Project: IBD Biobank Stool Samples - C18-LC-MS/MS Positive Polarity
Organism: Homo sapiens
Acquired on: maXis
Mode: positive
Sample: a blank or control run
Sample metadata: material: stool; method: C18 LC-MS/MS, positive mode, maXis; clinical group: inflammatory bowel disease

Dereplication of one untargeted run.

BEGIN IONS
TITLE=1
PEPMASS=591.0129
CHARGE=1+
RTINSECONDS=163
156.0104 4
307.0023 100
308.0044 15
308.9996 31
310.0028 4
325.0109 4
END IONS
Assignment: Ion formula C20H18Cl2N8NaO4S2+; adduct and structure open. Likely class: Benzene and substituted derivatives.

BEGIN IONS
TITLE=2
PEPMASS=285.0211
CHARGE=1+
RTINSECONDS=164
92.0493 17 C6H6N+
108.0445 100 C6H6NO+
109.0471 7
130.0165 14 C4H5ClN3+
132.0135 4
156.0110 79 C6H6NO2S+
157.0135 7
158.0078 3
END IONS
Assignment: [M+H]+ of C10H9ClN4O2S: Sulfachloropyridazine, Nc1ccc(S(=O)(=O)Nc2ccc(Cl)nn2)cc1, or an isomer much like it. Likely class: Benzene and substituted derivatives.
Candidates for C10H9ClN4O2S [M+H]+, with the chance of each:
- Sulfachloropyridazine, Nc1ccc(S(=O)(=O)Nc2ccc(Cl)nn2)cc1, p=50%
- Sulfaclozine, Nc1ccc(S(=O)(=O)Nc2cncc(Cl)n2)cc1, p=4%
- not listed, p=46%

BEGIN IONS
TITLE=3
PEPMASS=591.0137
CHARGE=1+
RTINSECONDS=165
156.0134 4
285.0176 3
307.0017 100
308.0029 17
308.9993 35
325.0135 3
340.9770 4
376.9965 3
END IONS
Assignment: Ion formula C20H18Cl2N8NaO4S2+; adduct and structure open. Likely class: Benzene and substituted derivatives.

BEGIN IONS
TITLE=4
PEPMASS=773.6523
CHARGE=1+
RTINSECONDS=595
153.0669 12 C5H14O3P+
167.0251 9
184.0741 100
185.0762 21
197.0445 10
226.9487 10
242.8374 9
268.9496 8
295.0934 13
306.3056 8
339.2131 9
339.8174 9
346.2638 9
377.1734 8
388.7729 8
437.8754 8
461.2945 8
469.3857 8
539.3818 9
540.9387 9
605.5275 11 C35H74O5P+
608.1717 8
611.5195 8
622.0293 9
653.9791 10
670.0533 9
706.2431 9
770.5586 9
END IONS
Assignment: Lipid: SM 39:1;O2 (C44H89N2O6P, [M+H]+).

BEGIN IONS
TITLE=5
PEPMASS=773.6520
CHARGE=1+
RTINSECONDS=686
121.0324 10
124.9989 8
148.9998 10 C4H6O4P+
153.0843 8
161.1362 10
164.9892 9
166.0966 11
184.0735 100 C5H15NO4P+
184.1062 10
184.8858 8
185.0757 13
186.0829 8
196.0554 7
198.0225 8
206.1117 7
211.0493 8
268.8249 15
274.0977 11
336.9803 10
361.3270 10
375.2460 8
417.1875 8
433.2214 8
441.2918 9
488.2878 9
525.3121 8
579.6422 7 C40H83O+
771.5308 11
END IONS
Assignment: SM 39:1;O2, C44H89N2O6P, [M+H]+; sphingomyelin by its class-specific fragments. Only the total of carbons and double bonds is known.
